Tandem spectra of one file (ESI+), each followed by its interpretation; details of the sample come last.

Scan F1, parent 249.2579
(55.055, 18) [C4H7+ (C14H26 lost)]  (67.055, 50) [C5H7+ (C13H26 lost)]  (69.070, 28) [C5H9+ (C13H24 lost)]  (81.070, 67) [C6H9+ (C12H24 lost)]  (83.086, 30) [C6H11+ (C12H22 lost)]  (95.086, 100) [C7H11+ (C11H22 lost)]  (97.101, 35) [C7H13+ (C11H20 lost)]  (109.101, 49) [C8H13+ (C10H20 lost)]  (111.117, 11) [C8H15+ (C10H18 lost)]  (123.117, 14) [C9H15+ (C9H18 lost)]
Best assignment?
Composition C18H33+; not identified further. (p = 1.00). tR 346 s.

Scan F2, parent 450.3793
(57.034, 46) [C3H5O+]  (69.070, 32) [C5H9+]  (75.044, 55) [C3H7O2+]  (81.070, 67) [C6H9+]  (83.086, 52) [C6H11+]  (95.086, 100) [C7H11+]  (97.101, 87) [C7H13+]  (109.101, 57) [C8H13+]  (111.117, 40) [C8H15+]  (123.117, 31) [C9H15+]
Identity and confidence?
Likely formula C24H48O6 ([M+NH4]+, ion C24H52NO6+). (p = 0.97). tR 345 s.

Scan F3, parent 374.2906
(81.070, 20) [C6H9+]  (95.086, 18) [C7H11+]  (109.101, 19) [C8H13+]  (121.101, 21)  (149.096, 16) [C10H13O+]  (153.091, 15) [C9H13O2+]  (275.201, 68) [C18H27O2+ (C2H13NO3 lost)]  (293.211, 100) [C18H29O3+ (C2H11NO2 lost)]  (294.215, 21)  (325.238, 56) [C19H33O4+ (CH7NO lost)]
Annotation?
Likely formula C20H36O5 ([M+NH4]+, ion C20H40NO5+). (p = 0.96). tR 346 s.

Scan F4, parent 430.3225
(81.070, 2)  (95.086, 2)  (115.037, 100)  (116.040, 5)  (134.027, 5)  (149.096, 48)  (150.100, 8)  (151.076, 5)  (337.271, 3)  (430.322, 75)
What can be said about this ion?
Unknown. tR 337 s.

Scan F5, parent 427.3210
(81.070, 6) [C6H9+]  (95.086, 7) [C7H11+]  (109.101, 8) [C8H13+]  (135.117, 8) [C10H15+]  (151.076, 100) [C9H11O2+]  (152.079, 8)  (165.091, 9) [C10H13O2+]  (177.091, 7) [C11H13O2+]  (191.107, 33) [C12H15O2+]  (205.123, 19) [C13H17O2+]
Which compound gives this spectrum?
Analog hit: a known compound | CC(C)=CCCC(C)=CCCC(C)=CCC=C(C)CCc1cc(O)cc(O)c1O | [M+H]+ | delta +28.0313 | +C2H4. That gives C28H42O3 ([M+H]+). The scaffold is a hypothesis. tR 344 s.

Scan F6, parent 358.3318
(57.034, 52) [C3H5O+]  (67.055, 28) [C5H7+]  (69.070, 32) [C5H9+]  (75.044, 62) [C3H7O2+]  (81.070, 69) [C6H9+]  (83.086, 50) [C6H11+]  (95.086, 100) [C7H11+]  (97.101, 74) [C7H13+]  (109.101, 58) [C8H13+]  (111.117, 32) [C8H15+]
What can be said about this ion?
Composition C21H44NO3+; not identified further. (p = 0.96). tR 345 s.

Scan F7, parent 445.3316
(81.070, 7) [C6H9+]  (95.086, 6) [C7H11+]  (109.101, 11) [C8H13+]  (127.112, 5) [C8H15O+]  (135.117, 8) [C10H15+]  (151.076, 100) [C9H11O2+]  (152.079, 10)  (177.091, 7) [C11H13O2+]  (191.107, 31) [C12H15O2+]  (205.123, 14) [C13H17O2+]
Annotation?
Composition C28H45O4+; not identified further. Likely class: Prenol lipids. (p = 1.00). tR 342 s.

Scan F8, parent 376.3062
(81.070, 11) [C6H9+]  (93.070, 11) [C7H9+]  (121.101, 33)  (135.117, 27) [C10H15+]  (259.206, 10) [C18H27O+ (C2H15NO4 lost)]  (277.217, 100) [C18H29O2+ (C2H13NO3 lost)]  (278.220, 19)  (309.243, 64) [C19H33O3+ (CH9NO2 lost)]  (310.246, 14)  (341.269, 11) [C20H37O4+ (H2O + NH3 lost)]
What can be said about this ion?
Likely formula C20H38O5 ([M+NH4]+, ion C20H42NO5+). Likely class: Fatty Acyls. (p = 0.98). tR 336 s.

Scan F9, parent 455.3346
(115.037, 68) [C3H8NaO3+]  (116.040, 2)  (363.287, 3) [C21H40NaO3+ (C3H8O3 lost)]  (455.335, 100) [C24H48NaO6+ (precursor)]
What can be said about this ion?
Likely formula C24H48O6 ([M+Na]+, ion C24H48NaO6+). (p = 1.00). tR 345 s.

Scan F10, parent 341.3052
(57.034, 28) [C3H5O+]  (67.055, 31) [C5H7+]  (69.070, 31) [C5H9+]  (75.044, 27) [C3H7O2+]  (81.070, 67) [C6H9+]  (83.086, 43) [C6H11+]  (95.086, 100) [C7H11+]  (97.101, 60) [C7H13+]  (109.101, 49) [C8H13+]  (123.117, 24) [C9H15+]
Identity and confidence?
Composition C21H41O3+; not identified further. (p = 1.00). tR 346 s.
Structure candidates for C21H40O3 [M+H]+, most likely first: (2-heptadec-8-enyl-1,3-dioxolan-4-yl)methanol, CCCCCCCCC=CCCCCCCCC1OCC(CO)O1 (0.14) | other (0.86)

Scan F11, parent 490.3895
(81.070, 11) [C6H9+]  (95.086, 11) [C7H11+]  (107.086, 13) [C8H11+]  (109.101, 17) [C8H13+]  (133.101, 14) [C10H13+]  (145.101, 10) [C11H13+]  (151.076, 11) [C9H11O2+]  (159.117, 11) [C12H15+]  (165.091, 100) [C10H13O2+]  (205.123, 31) [C13H17O2+]
Identity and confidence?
Likely formula C30H48O4 ([M+NH4]+, ion C30H52NO4+). Likely class: Prenol lipids. (p = 0.95). tR 342 s.

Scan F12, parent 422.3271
(95.086, 22) [C7H11+]  (109.101, 22) [C8H13+]  (213.164, 23) [C16H21+]  (337.253, 66) [C24H33O+ (CH11NO3 lost)]  (355.264, 80) [C24H35O2+ (CH9NO2 lost)]  (356.267, 27)  (369.279, 69) [C25H37O2+ (2 H2O + NH3 lost)]  (370.282, 22)  (387.290, 100) [C25H39O3+ (H2O + NH3 lost)]  (388.294, 21)
Which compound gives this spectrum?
Likely formula C25H40O4 ([M+NH4]+, ion C25H44NO4+). (p = 0.97). tR 341 s.
Structure candidates for C25H40O4 [M+NH4]+, most likely first: COC(=O)CCC(C)C1CCC2C3CCC4CC(=O)CCC4(C)C3CC(O)C12C (0.23) | COC(=O)CCC(C)C1CCC2C3CCC4CC(O)CCC4(C)C3C3OC3C12C (0.07) | COC(=O)CCC(C)C1CCC2C3CCC4CC(O)CCC4(C)C34OC4CC12C (0.05) | 7b-Hydroxy-3-oxo-5b-cholan-24-oate, COC(=O)CCC(C)C1CCC2C3C(O)CC4CC(=O)CCC4(C)C3CCC12C (0.05) | other (0.60)

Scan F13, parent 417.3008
(81.070, 24) [C6H9+]  (95.086, 19) [C7H11+]  (123.044, 13) [C7H7O2+]  (137.060, 19) [C8H9O2+]  (149.096, 12) [C10H13O+]  (165.091, 100) [C10H13O2+]  (166.095, 10)  (177.091, 13) [C11H13O2+]  (203.107, 10) [C13H15O2+]  (205.123, 15) [C13H17O2+]
Annotation?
Tentative composition C26H41O4+. (p = 0.78). tR 347 s.

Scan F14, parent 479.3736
(81.070, 12) [C6H9+]  (95.086, 10) [C7H11+]  (109.101, 9) [C8H13+]  (123.117, 6) [C9H15+]  (149.096, 6) [C10H13O+]  (163.112, 6) [C11H15O+]  (165.091, 100) [C10H13O2+]  (166.095, 10)  (177.091, 6) [C11H13O2+]  (205.123, 11) [C13H17O2+]
What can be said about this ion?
Likely formula C29H50O5 ([M+H]+, ion C29H51O5+). (p = 0.96). tR 351 s.
Structure candidates for C29H50O5 [M+H]+, most likely first: Cc1c(C)c2c(c(C)c1O)CCC(C)(CCCC(C)CCCC(C)(O)CCC(O)C(C)(C)O)O2 (0.30) | Cc1c(C)c2c(c(C)c1O)CCC(C)(CCCC(CO)CCCC(CO)CCCC(C)CO)O2 (0.12) | CCC(O)C(O)CCC(C)(O)CCCC(C)CCCC1(C)CCc2c(C)c(O)c(C)c(C)c2O1 (0.06) | other (0.52)

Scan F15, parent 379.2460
(89.060, 90)  (107.070, 7) [C4H11O3+]  (133.086, 47)  (151.097, 8) [C6H15O4+]  (177.112, 7)  (195.123, 100) [C8H19O5+ (C12H17Na lost)]  (196.126, 3)  (379.246, 52) [C20H36NaO5+ (precursor)]
What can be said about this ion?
Likely formula C20H36O5 ([M+Na]+, ion C20H36NaO5+). Another ion of the same compound would help confirm this. (p = 0.92). tR 349 s.

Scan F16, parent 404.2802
(67.055, 8) [C5H7+]  (81.070, 13) [C6H9+]  (95.086, 12) [C7H11+]  (107.086, 7) [C8H11+]  (109.101, 8) [C8H13+]  (121.101, 9)  (149.096, 20) [C10H13O+]  (161.133, 12) [C12H17+]  (165.091, 100) [C10H13O2+]  (293.211, 8) [C18H29O3+ (C6H9NO lost)]
Best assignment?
Composition C24H38NO4+; not identified further. (p = 0.99). tR 334 s.

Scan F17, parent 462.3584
(81.070, 5) [C6H9+]  (95.086, 6) [C7H11+]  (109.101, 10) [C8H13+]  (135.117, 9) [C10H15+]  (151.076, 100) [C9H11O2+]  (152.079, 9)  (165.091, 5) [C10H13O2+]  (177.091, 5) [C11H13O2+]  (191.107, 27) [C12H15O2+]  (205.123, 10) [C13H17O2+]
Which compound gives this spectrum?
Likely formula C28H44O4 ([M+NH4]+, ion C28H48NO4+). Likely class: Prenol lipids. (p = 0.99). tR 341 s.

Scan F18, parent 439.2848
(81.070, 21) [C6H9+]  (85.029, 58) [C4H5O2+]  (93.070, 19) [C7H9+]  (95.086, 27) [C7H11+]  (109.101, 21) [C8H13+]  (121.101, 28)  (151.076, 100) [C9H11O2+]  (161.133, 20) [C12H17+]  (165.091, 35) [C10H13O2+]  (191.107, 72) [C12H15O2+]
Best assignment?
Composition C28H39O4+; not identified further. (p = 0.93). tR 338 s.

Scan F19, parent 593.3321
(59.050, 6) [C3H7O+]  (89.060, 5)  (95.086, 6) [C7H11+]  (104.107, 6) [C5H14NO+]  (180.102, 69) [C10H14NO2+]  (181.105, 6)  (184.074, 5)  (301.155, 100) [C17H21N2O3+]  (302.158, 21)  (305.186, 4) [C17H25N2O3+]
Which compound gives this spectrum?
Composition C33H45N4O6+; not identified further. (p = 1.00). tR 335 s.

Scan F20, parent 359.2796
(81.070, 16) [C6H9+]  (93.070, 16) [C7H9+]  (105.034, 14) [C7H5O+]  (107.086, 15) [C8H11+]  (121.101, 42)  (135.117, 33) [C10H15+]  (163.076, 39) [C10H11O2+ (C10H28O3 lost)]  (277.217, 100) [C18H29O2+ (C2H10O3 lost)]  (278.220, 19)  (309.243, 41) [C19H33O3+ (CH6O2 lost)]
What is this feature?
Likely formula C20H38O5 ([M+H]+, ion C20H39O5+). Likely class: Fatty Acyls. (p = 0.96). tR 336 s.

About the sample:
Species: Mus musculus
MS platform: Q Exactive
Material: feces
Method: C18 positive mode DDA Q Exactive
Study: Maternal Infant Mouse Antibiotics
